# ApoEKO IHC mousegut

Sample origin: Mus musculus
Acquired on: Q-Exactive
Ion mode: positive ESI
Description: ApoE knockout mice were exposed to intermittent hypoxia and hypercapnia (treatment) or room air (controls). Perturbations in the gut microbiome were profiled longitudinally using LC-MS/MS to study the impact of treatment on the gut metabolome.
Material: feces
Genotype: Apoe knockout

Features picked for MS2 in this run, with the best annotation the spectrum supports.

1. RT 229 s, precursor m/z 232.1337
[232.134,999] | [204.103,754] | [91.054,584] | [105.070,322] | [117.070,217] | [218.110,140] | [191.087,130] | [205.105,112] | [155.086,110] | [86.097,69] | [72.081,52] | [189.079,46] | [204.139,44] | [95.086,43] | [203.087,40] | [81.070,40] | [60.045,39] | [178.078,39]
The ion is C14H18NO2+. Estimated probability 0.97.
Fragment ions: 232.134 = precursor | 204.139 = C13H18NO+ loss of CO | 204.103 = C12H14NO2+ loss of C2H4 | 155.086 = C12H11+ loss of C2H7NO2 | 117.070 = C9H9+ | 105.070 = C8H9+ | 95.086 = C7H11+ | 91.054 = C7H7+ | 86.097 = C5H12N+ | 81.070 = C6H9+ | 72.081 = C4H10N+ | 60.045 = C2H6NO+

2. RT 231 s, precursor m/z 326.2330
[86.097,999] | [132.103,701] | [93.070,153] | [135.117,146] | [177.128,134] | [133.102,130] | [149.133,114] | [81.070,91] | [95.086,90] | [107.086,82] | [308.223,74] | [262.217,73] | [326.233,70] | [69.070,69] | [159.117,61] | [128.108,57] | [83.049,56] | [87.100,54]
Ion C18H32NO4+, likely [M+H]+ of C18H31NO4; structure open. Class: Carboxylic acids and derivatives. Estimated probability 0.70.
Ranked candidates for C18H31NO4 [M+H]+: 21% N-<9,10-dihydrojasmonoyl>-(S)-isoleucine, CCCCCC1C(=O)CCC1CC(=O)NC(C(=O)O)C(C)CC | 79% none of these
Fragment ions: 326.233 = precursor | 308.223 = C18H30NO3+ loss of H2O | 262.217 = C17H28NO+ loss of CH2O2 + H2O | 177.128 = C12H17O+ | 159.117 = C12H15+ | 149.133 = C11H17+ | 135.117 = C10H15+ | 133.102 = C10H13+ | 132.103 = C6H14NO2+ | 128.108 = C7H14NO+ | 107.086 = C8H11+ | 95.086 = C7H11+ | 93.070 = C7H9+ | 86.097 = C5H12N+ | 83.049 = C5H7O+ | 81.070 = C6H9+ | 69.070 = C5H9+

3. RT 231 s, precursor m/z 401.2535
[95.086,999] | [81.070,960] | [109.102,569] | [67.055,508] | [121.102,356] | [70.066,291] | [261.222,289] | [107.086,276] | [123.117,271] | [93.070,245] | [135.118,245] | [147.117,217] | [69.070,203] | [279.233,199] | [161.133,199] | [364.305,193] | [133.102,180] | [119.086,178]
Best formula C21H36O7 as [M+H]+; not identified further.
Fragment ions: 279.233 = C18H31O2+ | 261.222 = C18H29O+ | 161.133 = C12H17+ | 147.117 = C11H15+ | 135.118 = C10H15+ | 133.102 = C10H13+ | 123.117 = C9H15+ | 121.102 = C9H13+ | 119.086 = C9H11+ | 109.102 = C8H13+ | 107.086 = C8H11+ | 95.086 = C7H11+ | 93.070 = C7H9+ | 81.070 = C6H9+ | 69.070 = C5H9+ | 67.055 = C5H7+

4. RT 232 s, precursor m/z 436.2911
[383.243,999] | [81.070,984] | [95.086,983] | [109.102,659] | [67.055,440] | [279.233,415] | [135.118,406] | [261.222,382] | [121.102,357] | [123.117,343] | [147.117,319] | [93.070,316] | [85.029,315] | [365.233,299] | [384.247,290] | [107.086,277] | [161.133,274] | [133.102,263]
The ion is C21H42NO8+. Estimated probability 0.92.
Fragment ions: 383.243 = C21H35O6+ loss of 2 H2O + NH3 | 365.233 = C21H33O5+ loss of H9NO3 | 279.233 = C18H31O2+ | 261.222 = C18H29O+ | 161.133 = C12H17+ | 147.117 = C11H15+ | 135.118 = C10H15+ | 133.102 = C10H13+ | 123.117 = C9H15+ | 121.102 = C9H13+ | 109.102 = C8H13+ | 107.086 = C8H11+ | 95.086 = C7H11+ | 93.070 = C7H9+ | 85.029 = C4H5O2+ | 81.070 = C6H9+ | 67.055 = C5H7+

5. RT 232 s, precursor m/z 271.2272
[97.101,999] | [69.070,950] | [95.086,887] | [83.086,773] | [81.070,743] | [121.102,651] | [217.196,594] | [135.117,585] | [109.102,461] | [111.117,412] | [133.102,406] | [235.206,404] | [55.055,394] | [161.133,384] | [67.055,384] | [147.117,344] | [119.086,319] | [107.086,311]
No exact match. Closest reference: 16-hydroxypalmitic acid, O=C(O)CCCCCCCCCCCCCCCO ([M+H]+ 273.2424), shifted by -2.0157 (-H2). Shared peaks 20, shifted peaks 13. So [M+H]+ of C16H30O3. Likely change: two fewer hydrogens (one more ring or double bond). The formula is firmer than the structure.
Fragment ions: 235.206 = C16H27O+ loss of 2 H2O | 217.196 = C16H25+ loss of 3 H2O | 147.117 = C11H15+ | 135.117 = C10H15+ | 133.102 = C10H13+ | 121.102 = C9H13+ | 119.086 = C9H11+ | 111.117 = C8H15+ | 109.102 = C8H13+ | 107.086 = C8H11+ | 97.101 = C7H13+ | 95.086 = C7H11+ | 83.086 = C6H11+ | 81.070 = C6H9+ | 69.070 = C5H9+ | 67.055 = C5H7+ | 55.055 = C4H7+

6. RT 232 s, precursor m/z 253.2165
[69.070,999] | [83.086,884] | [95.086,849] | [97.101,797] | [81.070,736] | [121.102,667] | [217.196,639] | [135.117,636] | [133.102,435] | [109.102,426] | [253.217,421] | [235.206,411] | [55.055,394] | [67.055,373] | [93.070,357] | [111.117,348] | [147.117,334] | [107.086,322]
The ion is C16H29O2+. Class: Fatty Acyls. Estimated probability 1.00.
Fragment ions: 253.217 = precursor | 235.206 = C16H27O+ loss of H2O | 217.196 = C16H25+ loss of 2 H2O | 135.117 = C10H15+ | 133.102 = C10H13+ | 121.102 = C9H13+ | 111.117 = C8H15+ | 109.102 = C8H13+ | 107.086 = C8H11+ | 97.101 = C7H13+ | 95.086 = C7H11+ | 93.070 = C7H9+ | 83.086 = C6H11+ | 81.070 = C6H9+ | 69.070 = C5H9+ | 67.055 = C5H7+ | 55.055 = C4H7+

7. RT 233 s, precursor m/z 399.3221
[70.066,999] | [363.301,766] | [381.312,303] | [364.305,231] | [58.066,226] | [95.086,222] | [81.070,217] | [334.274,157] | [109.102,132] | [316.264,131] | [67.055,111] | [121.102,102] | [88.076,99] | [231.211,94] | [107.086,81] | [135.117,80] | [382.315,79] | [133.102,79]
Ion C22H43N2O4+, likely [M+H]+ of C22H42N2O4; structure open. Estimated probability 0.92.
Fragment ions: 381.312 = C22H41N2O3+ loss of H2O | 363.301 = C22H39N2O2+ loss of 2 H2O | 334.274 = C21H36NO2+ loss of CH7NO2 | 316.264 = C21H34NO+ loss of CH9NO3 | 135.117 = C10H15+ | 133.102 = C10H13+ | 121.102 = C9H13+ | 109.102 = C8H13+ | 107.086 = C8H11+ | 95.086 = C7H11+ | 88.076 = C4H10NO+ | 81.070 = C6H9+ | 70.066 = C4H8N+ | 67.055 = C5H7+ | 58.066 = C3H8N+

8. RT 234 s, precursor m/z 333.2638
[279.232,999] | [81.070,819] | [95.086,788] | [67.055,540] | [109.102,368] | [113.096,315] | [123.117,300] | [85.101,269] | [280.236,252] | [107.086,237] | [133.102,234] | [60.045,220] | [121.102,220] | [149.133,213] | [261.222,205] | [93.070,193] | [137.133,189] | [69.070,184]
Ion C18H37O5+, likely [M+H]+ of C18H36O5; structure open. Class: Fatty Acyls. Estimated probability 0.97.
Ranked candidates for C18H36O5 [M+H]+: 5% CCCCCC(O)C(O)CC(O)CCCCCCCCC(=O)O (in silico) | 4% 9,10,13-trihydroxystearic acid, CCCCCC(O)CCC(O)C(O)CCCCCCCC(=O)O | 3% 9,12,13-trihydroxyoctadecanoic acid, CCCCCC(O)C(O)CCC(O)CCCCCCCC(=O)O (in silico) | 88% none of these
Fragment ions: 279.232 = C18H31O2+ loss of 3 H2O | 261.222 = C18H29O+ loss of H8O4 | 149.133 = C11H17+ | 137.133 = C10H17+ | 133.102 = C10H13+ | 123.117 = C9H15+ | 121.102 = C9H13+ | 113.096 = C7H13O+ | 109.102 = C8H13+ | 107.086 = C8H11+ | 95.086 = C7H11+ | 93.070 = C7H9+ | 85.101 = C6H13+ | 81.070 = C6H9+ | 69.070 = C5H9+ | 67.055 = C5H7+

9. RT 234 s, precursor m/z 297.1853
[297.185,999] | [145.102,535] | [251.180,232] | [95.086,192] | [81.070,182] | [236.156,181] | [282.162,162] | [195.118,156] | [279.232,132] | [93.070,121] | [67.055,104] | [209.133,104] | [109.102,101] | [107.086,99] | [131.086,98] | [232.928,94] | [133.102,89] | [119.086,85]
The ion is C20H25O2+. Estimated probability 1.00.
Fragment ions: 297.185 = precursor | 282.162 = C19H22O2+• | 251.180 = C19H23+ loss of CH2O2 | 236.156 = C18H20+• | 209.133 = C16H17+ loss of C4H8O2 | 195.118 = C15H15+ | 145.102 = C11H13+ | 133.102 = C10H13+ | 131.086 = C10H11+ | 119.086 = C9H11+ | 109.102 = C8H13+ | 107.086 = C8H11+ | 95.086 = C7H11+ | 93.070 = C7H9+ | 81.070 = C6H9+ | 67.055 = C5H7+

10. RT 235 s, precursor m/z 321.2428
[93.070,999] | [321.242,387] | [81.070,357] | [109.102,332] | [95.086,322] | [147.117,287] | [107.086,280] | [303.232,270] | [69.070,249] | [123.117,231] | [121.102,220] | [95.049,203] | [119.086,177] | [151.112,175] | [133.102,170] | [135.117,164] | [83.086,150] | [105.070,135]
The ion is C20H33O3+. Estimated probability 1.00.
Fragment ions: 321.242 = precursor | 303.232 = C20H31O2+ loss of H2O | 151.112 = C10H15O+ | 147.117 = C11H15+ | 135.117 = C10H15+ | 133.102 = C10H13+ | 123.117 = C9H15+ | 121.102 = C9H13+ | 119.086 = C9H11+ | 109.102 = C8H13+ | 107.086 = C8H11+ | 105.070 = C8H9+ | 95.086 = C7H11+ | 95.049 = C6H7O+ | 93.070 = C7H9+ | 83.086 = C6H11+ | 81.070 = C6H9+ | 69.070 = C5H9+

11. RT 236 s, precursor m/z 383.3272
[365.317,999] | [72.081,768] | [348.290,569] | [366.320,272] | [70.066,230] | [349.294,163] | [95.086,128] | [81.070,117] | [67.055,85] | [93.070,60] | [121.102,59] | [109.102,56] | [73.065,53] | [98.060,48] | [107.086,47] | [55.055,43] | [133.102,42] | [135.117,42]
Ion C22H43N2O3+, likely [M+H]+ of C22H42N2O3; structure open. Estimated probability 0.97.
Fragment ions: 365.317 = C22H41N2O2+ loss of H2O | 348.290 = C22H38NO2+ loss of H2O + NH3 | 135.117 = C10H15+ | 133.102 = C10H13+ | 121.102 = C9H13+ | 109.102 = C8H13+ | 107.086 = C8H11+ | 98.060 = C5H8NO+ | 95.086 = C7H11+ | 93.070 = C7H9+ | 81.070 = C6H9+ | 73.065 = C4H9O+ | 72.081 = C4H10N+ | 70.066 = C4H8N+ | 67.055 = C5H7+ | 55.055 = C4H7+

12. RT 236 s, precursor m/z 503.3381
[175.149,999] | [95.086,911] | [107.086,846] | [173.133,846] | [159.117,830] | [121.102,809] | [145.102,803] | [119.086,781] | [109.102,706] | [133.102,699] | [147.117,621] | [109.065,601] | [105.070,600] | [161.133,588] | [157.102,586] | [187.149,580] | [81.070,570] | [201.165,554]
[M+H]+ of C30H46O6. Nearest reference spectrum ilexgeninA, CC1CCC2(C(=O)O)CCC3(C)C(=CCC4C5(C)CCC(O)C(C)(C(=O)O)C5CCC43C)C2C1(C)O; the fit is partial, so an isomer is as likely. Class: Prenol lipids.
Fragment ions: 201.165 = C15H21+ | 187.149 = C14H19+ | 175.149 = C13H19+ | 173.133 = C13H17+ | 161.133 = C12H17+ | 159.117 = C12H15+ | 157.102 = C12H13+ | 147.117 = C11H15+ | 145.102 = C11H13+ | 133.102 = C10H13+ | 121.102 = C9H13+ | 119.086 = C9H11+ | 109.102 = C8H13+ | 107.086 = C8H11+ | 105.070 = C8H9+ | 95.086 = C7H11+ | 81.070 = C6H9+
